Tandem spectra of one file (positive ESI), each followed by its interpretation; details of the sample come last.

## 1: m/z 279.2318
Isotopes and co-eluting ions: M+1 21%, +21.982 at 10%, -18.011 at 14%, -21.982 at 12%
81.071:1.00 [C6H9+]
279.232:0.87 [C18H31O2+ (precursor)]
95.086:0.79 [C7H11+]
67.054:0.67 [C5H7+]
149.023:0.35
109.101:0.34 [C8H13+]
123.117:0.31 [C9H15+]
137.133:0.15 [C10H17+]
69.070:0.12 [C5H9+]
121.101:0.10 [C9H13+]
209.154:0.10 [C13H21O2+]
83.086:0.09 [C6H11+]
151.148:0.08 [C11H19+]
201.114:0.08
244.276:0.08
147.117:0.08 [C11H15+]
111.117:0.07 [C8H15+]
138.152:0.07
116.006:0.07
57.070:0.07 [C4H9+]
-> The ion is C18H31O2+. Estimated probability 1.00. Eluted at 1047 s. CE 30.

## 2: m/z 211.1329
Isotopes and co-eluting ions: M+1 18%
211.133:1.00 [C12H19O3+ (precursor)]
123.081:0.42 [C8H11O+]
98.985:0.34
153.091:0.33 [C9H13O2+]
95.086:0.12 [C7H11+]
57.070:0.09 [C4H9+]
209.125:0.08
141.092:0.08 [C8H13O2+]
151.112:0.07 [C10H15O+]
193.123:0.07 [C12H17O2+]
109.101:0.07 [C8H13+]
111.044:0.07 [C6H7O2+]
165.127:0.06 [C11H17O+]
125.096:0.05 [C8H13O+]
81.071:0.05 [C6H9+]
71.086:0.05 [C5H11+]
71.049:0.05 [C4H7O+]
69.070:0.05 [C5H9+]
123.117:0.04 [C9H15+]
127.075:0.04 [C7H11O2+]
97.101:0.04 [C7H13+]
67.054:0.03 [C5H7+]
-> The ion is C12H19O3+. Estimated probability 0.99. Eluted at 1049 s. CE 30.

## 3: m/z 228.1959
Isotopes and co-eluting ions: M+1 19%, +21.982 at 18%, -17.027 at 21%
95.086:1.00 [C7H11+]
175.148:0.83 [C13H19+]
109.101:0.59 [C8H13+]
83.086:0.52 [C6H11+]
81.070:0.50 [C6H9+]
193.158:0.38 [C13H21O+]
228.196:0.37 [C13H26NO2+ (precursor)]
67.054:0.29 [C5H7+]
69.070:0.24 [C5H9+]
55.055:0.23 [C4H7+]
97.101:0.22 [C7H13+]
211.170:0.22 [C13H23O2+]
133.102:0.19 [C10H13+]
119.086:0.16 [C9H11+]
147.117:0.12 [C11H15+]
57.070:0.11 [C4H9+]
93.071:0.10 [C7H9+]
60.045:0.10 [C2H6NO+]
137.096:0.10
151.148:0.09 [C11H19+]
123.117:0.09 [C9H15+]
108.088:0.09
-> The ion is C13H26NO2+. Estimated probability 1.00. Eluted at 1044 s. CE 30.

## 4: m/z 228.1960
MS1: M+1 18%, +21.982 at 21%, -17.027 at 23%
95.086:1.00 [C7H11+]
175.149:0.91 [C13H19+]
109.101:0.70 [C8H13+]
193.159:0.66 [C13H21O+]
81.071:0.41 [C6H9+]
228.196:0.41 [C13H26NO2+ (precursor)]
83.086:0.40 [C6H11+]
67.054:0.37 [C5H7+]
211.169:0.35 [C13H23O2+]
69.070:0.31 [C5H9+]
97.101:0.28 [C7H13+]
208.871:0.22
55.055:0.18 [C4H7+]
133.101:0.18 [C10H13+]
149.133:0.15 [C11H17+]
119.086:0.14 [C9H11+]
97.065:0.12 [C6H9O+]
137.096:0.12
123.116:0.11 [C9H15+]
57.070:0.11 [C4H9+]
93.070:0.10 [C7H9+]
107.085:0.10 [C8H11+]
-> The ion is C13H26NO2+. Likely class: Fatty Acyls. Estimated probability 1.00. Eluted at 1049 s. CE 30.

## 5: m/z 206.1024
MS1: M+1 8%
73.028:1.00 [C3H5O2+]
160.097:0.77 [C7H14NO3+]
206.102:0.75 [C8H16NO5+ (precursor)]
88.076:0.11 [C4H10NO+]
114.092:0.08 [C6H12NO+]
182.954:0.06
184.851:0.05
-> Likely formula C8H15NO5 ([M+H]+, ion C8H16NO5+). Estimated probability 0.89. Eluted at 1045 s. CE 30.
Structure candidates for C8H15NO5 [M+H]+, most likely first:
- O=COCCN(CCO)CCOC=O (in silico) (12%)
- none of these (88%)

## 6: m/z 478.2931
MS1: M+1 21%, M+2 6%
337.274:1.00 [C21H37O3+]
62.060:0.33 [C2H8NO+]
306.277:0.22
81.071:0.14 [C6H9+]
91.937:0.10
111.092:0.10
291.785:0.10
74.051:0.10
-> Fragments are those of a lysophosphatidylethanolamine. Mass fits LPE 18:2, C23H44NO7P, as [M+H]+. Eluted at 1046 s. CE 30.

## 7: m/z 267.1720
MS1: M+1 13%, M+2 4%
98.984:1.00 [H4O4P+]
155.047:0.14 [C4H12O4P+]
211.109:0.05 [C8H20O4P+ (piece *OP(=O)(OCCCC)OCCCC)]
57.070:0.04
211.067:0.03
267.171:0.02 [C12H28O4P+ (precursor)]
-> Tributyl phosphate, CCCCOP(=O)(OCCCC)OCCCC; C12H27O4P, [M+H]+. No standard was run. Estimated probability 0.92. Eluted at 1050 s. CE 30.
Structure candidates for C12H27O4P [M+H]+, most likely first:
- Tributyl phosphate, CCCCOP(=O)(OCCCC)OCCCC (92%)
- none of these (8%)

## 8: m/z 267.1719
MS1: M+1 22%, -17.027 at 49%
98.984:1.00 [H4O4P+]
155.047:0.09 [C4H12O4P+]
57.070:0.07 [C4H9+ (piece *CCCC)]
71.086:0.03
211.133:0.03
211.111:0.02
95.086:0.02
-> Tributyl phosphate, CCCCOP(=O)(OCCCC)OCCCC; C12H27O4P, [M+H]+. No standard was run. Estimated probability 0.91. Eluted at 1045 s. CE 30.
Structure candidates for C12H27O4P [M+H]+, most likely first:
- Tributyl phosphate, CCCCOP(=O)(OCCCC)OCCCC (91%)
- none of these (9%)

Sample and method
Acquired on: Thermo Q Exactive Orbitrap
Preparation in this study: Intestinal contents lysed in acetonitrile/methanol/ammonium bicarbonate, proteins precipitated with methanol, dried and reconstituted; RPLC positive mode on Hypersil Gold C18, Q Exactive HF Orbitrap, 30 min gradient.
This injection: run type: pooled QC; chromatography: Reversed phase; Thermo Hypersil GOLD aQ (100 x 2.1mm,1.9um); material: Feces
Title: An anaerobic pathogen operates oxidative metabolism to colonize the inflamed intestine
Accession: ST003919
